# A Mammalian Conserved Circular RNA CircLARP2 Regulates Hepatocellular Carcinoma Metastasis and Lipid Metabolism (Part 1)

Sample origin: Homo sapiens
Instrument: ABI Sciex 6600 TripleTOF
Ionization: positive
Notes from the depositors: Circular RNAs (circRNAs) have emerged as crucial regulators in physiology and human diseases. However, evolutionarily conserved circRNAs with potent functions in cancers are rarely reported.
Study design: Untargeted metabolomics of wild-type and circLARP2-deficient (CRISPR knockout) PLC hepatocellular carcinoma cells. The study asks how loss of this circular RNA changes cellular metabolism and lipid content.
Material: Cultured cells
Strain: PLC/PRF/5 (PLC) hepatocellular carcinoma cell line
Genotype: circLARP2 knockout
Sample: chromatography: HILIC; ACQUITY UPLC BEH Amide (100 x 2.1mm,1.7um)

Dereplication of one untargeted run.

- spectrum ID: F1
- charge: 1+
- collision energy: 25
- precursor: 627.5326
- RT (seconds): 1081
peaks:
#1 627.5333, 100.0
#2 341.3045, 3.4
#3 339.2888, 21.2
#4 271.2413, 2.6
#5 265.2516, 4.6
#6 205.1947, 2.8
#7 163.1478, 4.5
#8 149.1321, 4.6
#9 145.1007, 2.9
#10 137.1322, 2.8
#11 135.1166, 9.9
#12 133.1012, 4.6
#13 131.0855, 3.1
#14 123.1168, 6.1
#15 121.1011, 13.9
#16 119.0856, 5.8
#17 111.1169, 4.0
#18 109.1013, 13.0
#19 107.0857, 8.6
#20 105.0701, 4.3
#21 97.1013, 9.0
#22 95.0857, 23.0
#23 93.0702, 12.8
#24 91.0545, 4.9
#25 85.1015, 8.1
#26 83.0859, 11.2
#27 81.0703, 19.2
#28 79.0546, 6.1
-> Likely formula C41H72O5 ([M+H-H2O]+, ion C41H71O4+). Likely class: Glycerolipids. Estimated probability 0.96.
Peaks:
- 79.0546 C6H7+
- 81.0703 C6H9+
- 83.0859 C6H11+
- 85.1015 C6H13+
- 91.0545 C7H7+
- 93.0702 C7H9+
- 95.0857 C7H11+
- 97.1013 C7H13+
- 105.0701 C8H9+
- 107.0857 C8H11+
- 109.1013 C8H13+
- 111.1169 C8H15+
- 119.0856 C9H11+
- 121.1011 C9H13+
- 123.1168 C9H15+
- 131.0855 C10H11+
- 133.1012 C10H13+
- 135.1166 C10H15+
- 137.1322 C10H17+
- 145.1007 C11H13+
- 149.1321 C11H17+
- 163.1478 C12H19+
- 205.1947 C15H25+
- 271.2413 C20H31+
- 339.2888 C21H39O3+
- 341.3045 C21H41O3+
- 627.5333 C41H71O4+ precursor

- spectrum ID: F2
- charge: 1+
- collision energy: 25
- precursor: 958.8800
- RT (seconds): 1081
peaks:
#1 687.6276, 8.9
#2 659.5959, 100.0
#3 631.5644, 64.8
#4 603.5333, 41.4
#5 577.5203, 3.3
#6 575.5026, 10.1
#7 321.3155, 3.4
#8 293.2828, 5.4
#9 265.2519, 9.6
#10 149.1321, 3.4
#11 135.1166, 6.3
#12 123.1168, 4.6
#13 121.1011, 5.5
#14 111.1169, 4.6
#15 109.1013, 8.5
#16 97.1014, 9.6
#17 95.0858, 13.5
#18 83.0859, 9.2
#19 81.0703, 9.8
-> Lipid: TG 58:3 (C61H112O6, [M+NH4]+).
Peaks:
- 81.0703 C6H9+
- 83.0859 C6H11+
- 95.0858 C7H11+
- 97.1014 C7H13+
- 109.1013 C8H13+
- 111.1169 C8H15+
- 121.1011 C9H13+
- 123.1168 C9H15+
- 135.1166 C10H15+
- 265.2519 C18H33O+
- 575.5026 C37H67O4+
- 603.5333 C39H71O4+
- 631.5644 C41H75O4+
- 659.5959 C43H79O4+
- 687.6276 C45H83O4+

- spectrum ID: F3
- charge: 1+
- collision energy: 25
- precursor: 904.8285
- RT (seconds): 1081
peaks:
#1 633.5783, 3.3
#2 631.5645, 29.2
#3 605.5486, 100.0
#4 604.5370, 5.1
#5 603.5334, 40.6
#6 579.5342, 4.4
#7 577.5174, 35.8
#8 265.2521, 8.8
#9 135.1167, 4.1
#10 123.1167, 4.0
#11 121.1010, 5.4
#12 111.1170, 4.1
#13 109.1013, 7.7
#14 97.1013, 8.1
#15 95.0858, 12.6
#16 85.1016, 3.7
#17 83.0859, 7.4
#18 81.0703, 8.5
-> Lipid: TG 54:2 (C57H106O6, [M+NH4]+). Sum composition; the individual chains are not resolved.
Peaks:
- 81.0703 C6H9+
- 83.0859 C6H11+
- 95.0858 C7H11+
- 97.1013 C7H13+
- 109.1013 C8H13+
- 111.1170 C8H15+
- 121.1010 C9H13+
- 123.1167 C9H15+
- 135.1167 C10H15+
- 265.2521 C18H33O+
- 579.5342 C37H71O4+
- 603.5334 C39H71O4+
- 631.5645 C41H75O4+

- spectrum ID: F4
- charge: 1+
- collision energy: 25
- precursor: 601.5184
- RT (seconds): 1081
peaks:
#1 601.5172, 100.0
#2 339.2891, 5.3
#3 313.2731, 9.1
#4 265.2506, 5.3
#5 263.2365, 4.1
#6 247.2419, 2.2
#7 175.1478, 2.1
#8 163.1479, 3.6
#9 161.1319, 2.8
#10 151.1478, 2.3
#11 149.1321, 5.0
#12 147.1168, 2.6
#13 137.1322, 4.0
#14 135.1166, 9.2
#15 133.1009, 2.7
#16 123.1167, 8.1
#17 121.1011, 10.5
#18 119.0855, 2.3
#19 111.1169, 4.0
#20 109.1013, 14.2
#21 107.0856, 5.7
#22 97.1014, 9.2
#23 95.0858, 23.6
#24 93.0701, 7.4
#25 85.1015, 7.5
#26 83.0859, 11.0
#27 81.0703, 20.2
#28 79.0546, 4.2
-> Composition C39H69O4+; not identified further. Likely class: Glycerolipids. Estimated probability 1.00.
Peaks:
- 79.0546 C6H7+
- 81.0703 C6H9+
- 83.0859 C6H11+
- 85.1015 C6H13+
- 93.0701 C7H9+
- 95.0858 C7H11+
- 97.1014 C7H13+
- 107.0856 C8H11+
- 109.1013 C8H13+
- 111.1169 C8H15+
- 119.0855 C9H11+
- 121.1011 C9H13+
- 123.1167 C9H15+
- 133.1009 C10H13+
- 135.1166 C10H15+
- 137.1322 C10H17+
- 147.1168 C11H15+
- 149.1321 C11H17+
- 151.1478 C11H19+
- 161.1319 C12H17+
- 163.1479 C12H19+
- 175.1478 C13H19+
- 247.2419 C18H31+
- 263.2365 C18H31O+
- 313.2731 C19H37O3+
- 339.2891 C21H39O3+
- 601.5172 C39H69O4+ precursor

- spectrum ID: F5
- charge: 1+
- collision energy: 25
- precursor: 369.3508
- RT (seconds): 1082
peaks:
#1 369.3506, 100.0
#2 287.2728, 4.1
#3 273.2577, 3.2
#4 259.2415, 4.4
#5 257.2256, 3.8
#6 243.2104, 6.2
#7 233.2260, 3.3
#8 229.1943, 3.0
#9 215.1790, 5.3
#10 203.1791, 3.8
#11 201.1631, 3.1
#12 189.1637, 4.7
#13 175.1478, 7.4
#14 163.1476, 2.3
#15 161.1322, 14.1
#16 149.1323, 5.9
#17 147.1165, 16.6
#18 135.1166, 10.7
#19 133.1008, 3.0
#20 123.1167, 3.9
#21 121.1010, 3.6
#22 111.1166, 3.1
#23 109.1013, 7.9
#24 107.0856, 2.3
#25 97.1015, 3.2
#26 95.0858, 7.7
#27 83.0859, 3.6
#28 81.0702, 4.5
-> Composition C27H45+; not identified further. Likely class: Steroids and steroid derivatives. Possibly formed in the source. Estimated probability 1.00.
Peaks:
- 81.0702 C6H9+
- 83.0859 C6H11+
- 95.0858 C7H11+
- 97.1015 C7H13+
- 107.0856 C8H11+
- 109.1013 C8H13+
- 111.1166 C8H15+
- 121.1010 C9H13+
- 123.1167 C9H15+
- 133.1008 C10H13+
- 135.1166 C10H15+
- 147.1165 C11H15+
- 149.1323 C11H17+
- 161.1322 C12H17+
- 163.1476 C12H19+
- 175.1478 C13H19+
- 189.1637 C14H21+
- 201.1631 C15H21+
- 203.1791 C15H23+
- 215.1790 C16H23+
- 229.1943 C17H25+
- 233.2260 C17H29+
- 243.2104 C18H27+
- 257.2256 C19H29+
- 259.2415 C19H31+
- 273.2577 C20H33+
- 287.2728 C21H35+
- 369.3506 C27H45+ precursor

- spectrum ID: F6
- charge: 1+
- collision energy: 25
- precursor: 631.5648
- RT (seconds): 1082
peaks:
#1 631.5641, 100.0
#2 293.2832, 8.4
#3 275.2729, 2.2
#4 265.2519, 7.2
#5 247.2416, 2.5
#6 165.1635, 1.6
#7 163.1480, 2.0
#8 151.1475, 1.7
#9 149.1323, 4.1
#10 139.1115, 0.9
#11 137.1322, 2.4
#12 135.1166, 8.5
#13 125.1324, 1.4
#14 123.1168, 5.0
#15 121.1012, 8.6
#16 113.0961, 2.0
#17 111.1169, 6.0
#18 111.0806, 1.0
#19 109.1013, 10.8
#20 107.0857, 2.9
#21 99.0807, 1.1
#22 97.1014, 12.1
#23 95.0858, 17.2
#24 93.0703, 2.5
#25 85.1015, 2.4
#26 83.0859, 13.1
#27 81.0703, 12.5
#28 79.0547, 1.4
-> Composition C41H75O4+; not identified further. Likely class: Glycerolipids. Estimated probability 0.95.
Peaks:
- 79.0547 C6H7+
- 81.0703 C6H9+
- 83.0859 C6H11+
- 85.1015 C6H13+
- 93.0703 C7H9+
- 95.0858 C7H11+
- 97.1014 C7H13+
- 99.0807 C6H11O+
- 107.0857 C8H11+
- 109.1013 C8H13+
- 111.0806 C7H11O+
- 111.1169 C8H15+
- 113.0961 C7H13O+
- 121.1012 C9H13+
- 123.1168 C9H15+
- 125.1324 C9H17+
- 135.1166 C10H15+
- 137.1322 C10H17+
- 139.1115 C9H15O+
- 149.1323 C11H17+
- 151.1475 C11H19+
- 163.1480 C12H19+
- 165.1635 C12H21+
- 247.2416 C18H31+
- 265.2519 C18H33O+
- 275.2729 C20H35+
- 293.2832 C20H37O+
- 631.5641 C41H75O4+ precursor

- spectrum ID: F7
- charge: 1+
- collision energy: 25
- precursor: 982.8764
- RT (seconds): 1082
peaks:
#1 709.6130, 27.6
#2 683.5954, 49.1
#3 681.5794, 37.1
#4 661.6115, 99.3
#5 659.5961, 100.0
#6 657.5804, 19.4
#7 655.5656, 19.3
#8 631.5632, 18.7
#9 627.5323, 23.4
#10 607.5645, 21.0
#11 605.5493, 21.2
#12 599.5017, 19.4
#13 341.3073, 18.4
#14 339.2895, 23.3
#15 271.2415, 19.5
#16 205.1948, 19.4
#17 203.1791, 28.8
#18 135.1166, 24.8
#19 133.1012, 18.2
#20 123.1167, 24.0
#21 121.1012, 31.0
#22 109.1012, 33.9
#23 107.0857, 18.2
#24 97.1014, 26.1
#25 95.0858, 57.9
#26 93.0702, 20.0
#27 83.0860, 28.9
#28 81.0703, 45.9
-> Likely formula C63H112O6 ([M+NH4]+, ion C63H116NO6+). Likely class: Glycerolipids. Estimated probability 0.98.
Peaks:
- 81.0703 C6H9+
- 83.0860 C6H11+
- 93.0702 C7H9+
- 95.0858 C7H11+
- 97.1014 C7H13+
- 107.0857 C8H11+
- 109.1012 C8H13+
- 121.1012 C9H13+
- 123.1167 C9H15+
- 133.1012 C10H13+
- 135.1166 C10H15+
- 203.1791 C15H23+
- 205.1948 C15H25+
- 271.2415 C20H31+
- 339.2895 C21H39O3+
- 341.3073 C24H39N+•
- 605.5493 C39H73O4+
- 607.5645 C39H75O4+
- 655.5656 C43H75O4+
- 657.5804 C43H77O4+
- 659.5961 C43H79O4+
- 661.6115 C43H81O4+
- 709.6130 C47H81O4+

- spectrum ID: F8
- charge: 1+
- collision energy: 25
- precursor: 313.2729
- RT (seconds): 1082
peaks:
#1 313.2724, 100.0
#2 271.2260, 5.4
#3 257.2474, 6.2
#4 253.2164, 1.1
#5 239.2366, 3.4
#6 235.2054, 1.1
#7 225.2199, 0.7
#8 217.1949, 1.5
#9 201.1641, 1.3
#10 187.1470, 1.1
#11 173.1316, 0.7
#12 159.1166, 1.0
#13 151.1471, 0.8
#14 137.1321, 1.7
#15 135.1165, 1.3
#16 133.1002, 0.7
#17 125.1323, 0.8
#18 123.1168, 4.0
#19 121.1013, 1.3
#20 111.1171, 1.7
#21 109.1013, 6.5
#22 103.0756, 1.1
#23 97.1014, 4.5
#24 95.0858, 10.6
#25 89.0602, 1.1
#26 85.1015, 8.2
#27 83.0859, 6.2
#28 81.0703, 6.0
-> Composition C19H37O3+; not identified further. Possibly formed in the source. Estimated probability 1.00.
Peaks:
- 81.0703 C6H9+
- 83.0859 C6H11+
- 85.1015 C6H13+
- 95.0858 C7H11+
- 97.1014 C7H13+
- 103.0756 C5H11O2+
- 109.1013 C8H13+
- 111.1171 C8H15+
- 121.1013 C9H13+
- 123.1168 C9H15+
- 125.1323 C9H17+
- 135.1165 C10H15+
- 137.1321 C10H17+
- 159.1166 C12H15+
- 217.1949 C16H25+
- 235.2054 C16H27O+
- 239.2366 C16H31O+
- 253.2164 C16H29O2+
- 257.2474 C16H33O2+
- 271.2260 C16H31O3+
- 313.2724 C19H37O3+ precursor

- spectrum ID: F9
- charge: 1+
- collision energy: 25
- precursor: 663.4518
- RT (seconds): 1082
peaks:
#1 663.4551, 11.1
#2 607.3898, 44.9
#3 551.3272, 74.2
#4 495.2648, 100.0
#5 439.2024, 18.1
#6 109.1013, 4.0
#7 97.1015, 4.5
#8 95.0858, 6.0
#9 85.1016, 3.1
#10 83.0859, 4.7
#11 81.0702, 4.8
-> Putatively Tris(2,4-di-tert-butylphenyl)phosphate (C42H63O4P, [M+H]+): CC(C)(C)c1ccc(OP(=O)(Oc2ccc(C(C)(C)C)cc2C(C)(C)C)Oc2ccc(C(C)(C)C)cc2C(C)(C)C)c(C(C)(C)C)c1. Class: Organic acids and derivatives > Organic phosphoric acids and derivatives.
Peaks:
- 439.2024 C26H32O4P+
- 495.2648 C30H40O4P+
- 551.3272 C34H48O4P+
- 607.3898 C38H56O4P+
- 663.4551 C42H64O4P+ precursor

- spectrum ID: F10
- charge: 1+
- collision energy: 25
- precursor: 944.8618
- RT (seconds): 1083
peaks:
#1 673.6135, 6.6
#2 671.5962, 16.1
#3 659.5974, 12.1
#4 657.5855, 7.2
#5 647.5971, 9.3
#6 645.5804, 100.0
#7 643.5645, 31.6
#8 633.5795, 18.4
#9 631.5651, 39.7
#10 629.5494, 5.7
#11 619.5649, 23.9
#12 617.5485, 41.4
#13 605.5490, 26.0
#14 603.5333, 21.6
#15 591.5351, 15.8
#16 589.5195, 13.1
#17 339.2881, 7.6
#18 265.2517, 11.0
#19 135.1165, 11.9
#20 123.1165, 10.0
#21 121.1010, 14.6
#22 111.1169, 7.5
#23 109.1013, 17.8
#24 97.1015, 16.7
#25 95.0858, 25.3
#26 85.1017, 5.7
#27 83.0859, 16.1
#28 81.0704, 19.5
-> Lipid: TG 57:3 (C60H110O6, [M+NH4]+). Only the total of carbons and double bonds is known.
Peaks:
- 81.0704 C6H9+
- 83.0859 C6H11+
- 85.1017 C6H13+
- 95.0858 C7H11+
- 97.1015 C7H13+
- 109.1013 C8H13+
- 111.1169 C8H15+
- 121.1010 C9H13+
- 123.1165 C9H15+
- 135.1165 C10H15+
- 589.5195 C38H69O4+
- 591.5351 C38H71O4+
- 603.5333 C39H71O4+
- 605.5490 C39H73O4+
- 619.5649 C40H75O4+
- 629.5494 C41H73O4+
- 631.5651 C41H75O4+
- 643.5645 C42H75O4+
- 645.5804 C42H77O4+
- 647.5971 C42H79O4+
- 659.5974 C43H79O4+
- 671.5962 C44H79O4+
- 673.6135 C44H81O4+

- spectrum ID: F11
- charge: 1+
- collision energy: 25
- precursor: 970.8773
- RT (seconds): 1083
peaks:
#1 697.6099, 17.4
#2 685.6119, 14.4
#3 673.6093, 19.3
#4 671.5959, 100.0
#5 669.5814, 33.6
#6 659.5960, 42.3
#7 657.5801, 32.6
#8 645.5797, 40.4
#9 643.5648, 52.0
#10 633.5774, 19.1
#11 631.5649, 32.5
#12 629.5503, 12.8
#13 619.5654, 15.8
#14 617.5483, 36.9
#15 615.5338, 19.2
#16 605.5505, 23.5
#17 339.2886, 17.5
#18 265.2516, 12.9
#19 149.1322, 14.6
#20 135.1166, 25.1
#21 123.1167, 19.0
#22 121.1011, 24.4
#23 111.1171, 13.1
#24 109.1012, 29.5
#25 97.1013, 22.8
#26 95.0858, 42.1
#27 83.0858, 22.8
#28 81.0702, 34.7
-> [M+NH4]+ of TG 59:4, C62H112O6 (rule-based lipid annotation).
Peaks:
- 81.0702 C6H9+
- 83.0858 C6H11+
- 95.0858 C7H11+
- 97.1013 C7H13+
- 109.1012 C8H13+
- 111.1171 C8H15+
- 121.1011 C9H13+
- 123.1167 C9H15+
- 135.1166 C10H15+
- 149.1322 C11H17+
- 339.2886 C21H39O3+
- 605.5505 C39H73O4+
- 615.5338 C40H71O4+
- 619.5654 C40H75O4+
- 629.5503 C41H73O4+
- 631.5649 C41H75O4+
- 643.5648 C42H75O4+
- 657.5801 C43H77O4+
- 659.5960 C43H79O4+
- 669.5814 C44H77O4+
- 671.5959 C44H79O4+
- 685.6119 C45H81O4+

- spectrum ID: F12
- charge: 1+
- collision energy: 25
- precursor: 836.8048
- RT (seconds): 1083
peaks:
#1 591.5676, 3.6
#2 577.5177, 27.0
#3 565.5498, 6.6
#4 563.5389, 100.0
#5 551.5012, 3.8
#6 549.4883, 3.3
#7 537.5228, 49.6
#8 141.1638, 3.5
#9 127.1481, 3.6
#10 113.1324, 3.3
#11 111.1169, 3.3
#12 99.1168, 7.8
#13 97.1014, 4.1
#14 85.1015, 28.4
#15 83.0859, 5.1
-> Likely formula C53H102O5 ([M+NH4]+, ion C53H106NO5+). Likely class: Glycerolipids. Estimated probability 0.99.
Peaks:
- 83.0859 C6H11+
- 85.1015 C6H13+
- 97.1014 C7H13+
- 99.1168 C7H15+
- 537.5228 C35H69O3+
- 563.5389 C37H71O3+

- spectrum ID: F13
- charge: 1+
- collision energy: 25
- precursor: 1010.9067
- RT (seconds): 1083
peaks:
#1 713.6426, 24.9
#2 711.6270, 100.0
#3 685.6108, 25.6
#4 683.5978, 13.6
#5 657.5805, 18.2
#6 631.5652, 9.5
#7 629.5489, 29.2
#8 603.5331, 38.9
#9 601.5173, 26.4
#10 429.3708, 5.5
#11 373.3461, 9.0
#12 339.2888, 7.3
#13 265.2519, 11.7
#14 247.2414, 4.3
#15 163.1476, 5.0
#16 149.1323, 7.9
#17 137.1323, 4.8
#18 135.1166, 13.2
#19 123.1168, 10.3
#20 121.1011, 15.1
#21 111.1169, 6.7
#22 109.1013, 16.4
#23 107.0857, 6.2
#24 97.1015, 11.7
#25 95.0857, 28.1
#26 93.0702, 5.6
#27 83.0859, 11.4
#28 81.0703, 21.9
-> Tentative composition C65H120NO6+.
Peaks:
- 81.0703 C6H9+
- 83.0859 C6H11+
- 93.0702 C7H9+
- 95.0857 C7H11+
- 97.1015 C7H13+
- 107.0857 C8H11+
- 109.1013 C8H13+
- 111.1169 C8H15+
- 121.1011 C9H13+
- 123.1168 C9H15+
- 135.1166 C10H15+
- 137.1323 C10H17+
- 149.1323 C11H17+
- 163.1476 C12H19+
- 247.2414 C18H31+
- 265.2519 C18H33O+
- 339.2888 C21H39O3+
- 373.3461 C26H45O+
- 603.5331 C39H71O4+
- 629.5489 C41H73O4+
- 631.5652 C41H75O4+
- 657.5805 C43H77O4+
- 683.5978 C45H79O4+
- 711.6270 C47H83O4+
- 713.6426 C47H85O4+

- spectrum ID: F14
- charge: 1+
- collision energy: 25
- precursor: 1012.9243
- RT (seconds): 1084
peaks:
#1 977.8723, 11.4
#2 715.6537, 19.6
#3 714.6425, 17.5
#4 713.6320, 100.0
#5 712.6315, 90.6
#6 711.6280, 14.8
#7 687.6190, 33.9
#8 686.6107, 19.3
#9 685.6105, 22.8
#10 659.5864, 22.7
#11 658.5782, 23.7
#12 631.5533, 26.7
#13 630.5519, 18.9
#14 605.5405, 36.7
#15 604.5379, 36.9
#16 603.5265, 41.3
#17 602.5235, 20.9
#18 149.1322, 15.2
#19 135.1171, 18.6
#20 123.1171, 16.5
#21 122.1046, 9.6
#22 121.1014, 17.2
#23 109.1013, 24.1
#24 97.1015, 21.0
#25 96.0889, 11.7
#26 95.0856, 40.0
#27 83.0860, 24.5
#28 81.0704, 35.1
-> Composition C65H122NO6+; not identified further. Estimated probability 0.92.
Peaks:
- 81.0704 C6H9+
- 83.0860 C6H11+
- 95.0856 C7H11+
- 97.1015 C7H13+
- 109.1013 C8H13+
- 121.1014 C9H13+
- 123.1171 C9H15+
- 135.1171 C10H15+
- 149.1322 C11H17+
- 631.5533 C40H73NO4+•
- 658.5782 C42H76NO4+
- 659.5864 C42H77NO4+•
- 686.6107 C44H80NO4+
- 711.6280 C47H83O4+
- 713.6320 C46H83NO4+•

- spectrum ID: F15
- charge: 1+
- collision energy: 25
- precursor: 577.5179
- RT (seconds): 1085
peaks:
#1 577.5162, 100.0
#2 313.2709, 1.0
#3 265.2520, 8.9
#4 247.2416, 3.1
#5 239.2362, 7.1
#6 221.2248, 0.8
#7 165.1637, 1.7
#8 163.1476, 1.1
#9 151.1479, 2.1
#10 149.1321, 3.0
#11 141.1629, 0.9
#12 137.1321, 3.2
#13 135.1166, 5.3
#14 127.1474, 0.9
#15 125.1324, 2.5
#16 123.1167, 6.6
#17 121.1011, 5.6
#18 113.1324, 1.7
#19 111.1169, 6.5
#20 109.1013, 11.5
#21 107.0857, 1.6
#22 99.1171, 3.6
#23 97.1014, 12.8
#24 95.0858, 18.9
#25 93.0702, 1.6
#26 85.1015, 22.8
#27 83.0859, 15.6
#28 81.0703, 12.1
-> Composition C37H69O4+; not identified further. Likely class: Glycerolipids. Estimated probability 1.00.
Peaks:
- 81.0703 C6H9+
- 83.0859 C6H11+
- 85.1015 C6H13+
- 93.0702 C7H9+
- 95.0858 C7H11+
- 97.1014 C7H13+
- 99.1171 C7H15+
- 107.0857 C8H11+
- 109.1013 C8H13+
- 111.1169 C8H15+
- 113.1324 C8H17+
- 121.1011 C9H13+
- 123.1167 C9H15+
- 125.1324 C9H17+
- 135.1166 C10H15+
- 137.1321 C10H17+
- 149.1321 C11H17+
- 151.1479 C11H19+
- 163.1476 C12H19+
- 165.1637 C12H21+
- 239.2362 C16H31O+
- 247.2416 C18H31+
- 265.2520 C18H33O+
- 577.5162 C37H69O4+ precursor

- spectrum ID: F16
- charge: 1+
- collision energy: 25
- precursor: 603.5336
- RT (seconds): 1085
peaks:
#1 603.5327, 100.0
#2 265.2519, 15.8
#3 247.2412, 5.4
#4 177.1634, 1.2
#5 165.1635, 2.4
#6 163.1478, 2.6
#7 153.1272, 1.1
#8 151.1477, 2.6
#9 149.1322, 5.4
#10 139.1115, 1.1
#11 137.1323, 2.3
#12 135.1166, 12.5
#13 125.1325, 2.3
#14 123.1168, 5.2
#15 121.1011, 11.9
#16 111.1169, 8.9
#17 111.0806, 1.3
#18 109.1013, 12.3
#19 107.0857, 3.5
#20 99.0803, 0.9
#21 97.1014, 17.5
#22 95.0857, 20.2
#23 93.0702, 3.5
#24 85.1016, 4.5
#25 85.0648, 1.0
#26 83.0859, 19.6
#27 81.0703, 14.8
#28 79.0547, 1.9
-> Composition C39H71O4+; not identified further. Likely class: Glycerolipids. Estimated probability 1.00.
Peaks:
- 79.0547 C6H7+
- 81.0703 C6H9+
- 83.0859 C6H11+
- 85.0648 C5H9O+
- 85.1016 C6H13+
- 93.0702 C7H9+
- 95.0857 C7H11+
- 97.1014 C7H13+
- 99.0803 C6H11O+
- 107.0857 C8H11+
- 109.1013 C8H13+
- 111.0806 C7H11O+
- 111.1169 C8H15+
- 121.1011 C9H13+
- 123.1168 C9H15+
- 125.1325 C9H17+
- 135.1166 C10H15+
- 137.1323 C10H17+
- 139.1115 C9H15O+
- 149.1322 C11H17+
- 151.1477 C11H19+
- 153.1272 C10H17O+
- 163.1478 C12H19+
- 165.1635 C12H21+
- 177.1634 C13H21+
- 247.2412 C18H31+
- 265.2519 C18H33O+
- 603.5327 C39H71O4+ precursor

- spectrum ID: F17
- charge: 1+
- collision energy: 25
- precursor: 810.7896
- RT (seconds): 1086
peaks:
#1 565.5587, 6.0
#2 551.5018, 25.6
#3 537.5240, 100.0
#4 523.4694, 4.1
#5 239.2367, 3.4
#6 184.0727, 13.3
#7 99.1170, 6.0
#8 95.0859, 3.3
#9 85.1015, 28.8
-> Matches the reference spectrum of TG O-48:0: C51H100O5, ion [M+NH4]+. (ether triacylglycerol).
Peaks:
- 85.1015 C6H13+
- 95.0859 C7H11+
- 99.1170 C7H15+
- 239.2367 C16H31O+
- 537.5240 C35H69O3+

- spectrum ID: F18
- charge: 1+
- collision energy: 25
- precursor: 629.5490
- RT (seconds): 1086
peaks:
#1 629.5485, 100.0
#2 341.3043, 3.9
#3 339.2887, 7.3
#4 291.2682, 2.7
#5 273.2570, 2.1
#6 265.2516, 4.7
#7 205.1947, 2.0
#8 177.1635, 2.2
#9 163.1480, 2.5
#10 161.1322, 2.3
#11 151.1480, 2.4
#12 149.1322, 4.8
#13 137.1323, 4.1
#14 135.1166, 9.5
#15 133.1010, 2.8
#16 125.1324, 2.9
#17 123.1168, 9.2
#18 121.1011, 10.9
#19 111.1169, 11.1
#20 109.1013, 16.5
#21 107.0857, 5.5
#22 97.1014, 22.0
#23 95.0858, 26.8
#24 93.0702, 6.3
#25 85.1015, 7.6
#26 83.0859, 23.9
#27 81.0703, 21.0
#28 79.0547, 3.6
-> Tentative composition C41H73O4+.
Peaks:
- 79.0547 C6H7+
- 81.0703 C6H9+
- 83.0859 C6H11+
- 85.1015 C6H13+
- 93.0702 C7H9+
- 95.0858 C7H11+
- 97.1014 C7H13+
- 107.0857 C8H11+
- 109.1013 C8H13+
- 111.1169 C8H15+
- 121.1011 C9H13+
- 123.1168 C9H15+
- 125.1324 C9H17+
- 133.1010 C10H13+
- 135.1166 C10H15+
- 137.1323 C10H17+
- 149.1322 C11H17+
- 151.1480 C11H19+
- 161.1322 C12H17+
- 163.1480 C12H19+
- 177.1635 C13H21+
- 205.1947 C15H25+
- 273.2570 C20H33+
- 291.2682 C20H35O+
- 339.2887 C21H39O3+
- 341.3043 C21H41O3+
- 629.5485 C41H73O4+ precursor

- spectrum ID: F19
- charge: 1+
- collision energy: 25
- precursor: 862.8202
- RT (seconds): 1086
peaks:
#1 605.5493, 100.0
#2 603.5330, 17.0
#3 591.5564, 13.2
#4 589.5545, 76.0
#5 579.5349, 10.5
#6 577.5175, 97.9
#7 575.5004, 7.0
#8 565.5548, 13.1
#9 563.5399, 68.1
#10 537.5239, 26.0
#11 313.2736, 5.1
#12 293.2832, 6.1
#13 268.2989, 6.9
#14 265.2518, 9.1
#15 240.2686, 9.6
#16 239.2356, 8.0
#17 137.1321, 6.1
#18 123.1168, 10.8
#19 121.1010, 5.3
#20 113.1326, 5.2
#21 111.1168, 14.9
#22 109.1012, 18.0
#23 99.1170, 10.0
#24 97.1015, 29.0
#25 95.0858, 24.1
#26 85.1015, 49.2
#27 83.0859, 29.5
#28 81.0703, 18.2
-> Likely formula C55H104O5 ([M+NH4]+, ion C55H108NO5+). Likely class: Glycerolipids. Estimated probability 0.98.
Peaks:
- 81.0703 C6H9+
- 83.0859 C6H11+
- 85.1015 C6H13+
- 95.0858 C7H11+
- 97.1015 C7H13+
- 99.1170 C7H15+
- 109.1012 C8H13+
- 111.1168 C8H15+
- 113.1326 C8H17+
- 121.1010 C9H13+
- 123.1168 C9H15+
- 137.1321 C10H17+
- 240.2686 C16H34N+
- 265.2518 C18H33O+
- 293.2832 C20H37O+
- 313.2736 C19H37O3+
- 537.5239 C35H69O3+
- 563.5399 C37H71O3+
- 565.5548 C37H73O3+
- 579.5349 C37H71O4+
- 589.5545 C39H73O3+
- 605.5493 C39H73O4+

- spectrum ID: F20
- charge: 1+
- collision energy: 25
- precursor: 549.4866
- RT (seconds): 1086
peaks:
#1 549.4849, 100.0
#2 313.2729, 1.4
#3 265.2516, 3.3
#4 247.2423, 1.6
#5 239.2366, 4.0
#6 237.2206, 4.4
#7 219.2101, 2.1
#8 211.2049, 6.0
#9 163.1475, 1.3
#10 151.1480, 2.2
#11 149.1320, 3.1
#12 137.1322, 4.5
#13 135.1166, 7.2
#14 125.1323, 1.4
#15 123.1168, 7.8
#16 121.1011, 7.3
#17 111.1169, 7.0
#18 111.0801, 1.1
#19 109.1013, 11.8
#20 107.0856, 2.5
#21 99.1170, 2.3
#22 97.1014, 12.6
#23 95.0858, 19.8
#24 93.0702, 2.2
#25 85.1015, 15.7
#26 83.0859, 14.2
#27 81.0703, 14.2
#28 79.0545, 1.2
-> Composition C35H65O4+; not identified further. Likely class: Glycerolipids. Estimated probability 1.00.
Peaks:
- 79.0545 C6H7+
- 81.0703 C6H9+
- 83.0859 C6H11+
- 85.1015 C6H13+
- 93.0702 C7H9+
- 95.0858 C7H11+
- 97.1014 C7H13+
- 99.1170 C7H15+
- 107.0856 C8H11+
- 109.1013 C8H13+
- 111.0801 C7H11O+
- 111.1169 C8H15+
- 121.1011 C9H13+
- 123.1168 C9H15+
- 125.1323 C9H17+
- 135.1166 C10H15+
- 137.1322 C10H17+
- 149.1320 C11H17+
- 151.1480 C11H19+
- 163.1475 C12H19+
- 211.2049 C14H27O+
- 219.2101 C16H27+
- 237.2206 C16H29O+
- 239.2366 C16H31O+
- 247.2423 C18H31+
- 549.4849 C35H65O4+ precursor

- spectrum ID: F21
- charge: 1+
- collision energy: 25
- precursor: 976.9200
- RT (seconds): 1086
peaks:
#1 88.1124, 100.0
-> No annotation.

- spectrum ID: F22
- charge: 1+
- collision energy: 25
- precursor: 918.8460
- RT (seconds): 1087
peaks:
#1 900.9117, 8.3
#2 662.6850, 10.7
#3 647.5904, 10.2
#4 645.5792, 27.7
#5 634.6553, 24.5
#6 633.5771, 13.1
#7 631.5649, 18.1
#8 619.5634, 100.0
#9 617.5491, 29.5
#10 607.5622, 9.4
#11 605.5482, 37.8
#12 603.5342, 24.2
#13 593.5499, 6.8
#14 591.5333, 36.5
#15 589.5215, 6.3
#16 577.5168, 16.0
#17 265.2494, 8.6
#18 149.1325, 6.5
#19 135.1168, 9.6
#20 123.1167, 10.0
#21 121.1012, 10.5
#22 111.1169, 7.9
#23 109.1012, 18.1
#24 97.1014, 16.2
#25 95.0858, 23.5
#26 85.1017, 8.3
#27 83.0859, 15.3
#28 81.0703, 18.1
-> [M+NH4]+ of TG 55:2, C58H108O6 (rule-based lipid annotation). Sum composition; the individual chains are not resolved.
Peaks:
- 81.0703 C6H9+
- 83.0859 C6H11+
- 85.1017 C6H13+
- 95.0858 C7H11+
- 97.1014 C7H13+
- 109.1012 C8H13+
- 111.1169 C8H15+
- 121.1012 C9H13+
- 123.1167 C9H15+
- 135.1168 C10H15+
- 149.1325 C11H17+
- 591.5333 C38H71O4+
- 593.5499 C38H73O4+
- 603.5342 C39H71O4+
- 617.5491 C40H73O4+
- 631.5649 C41H75O4+
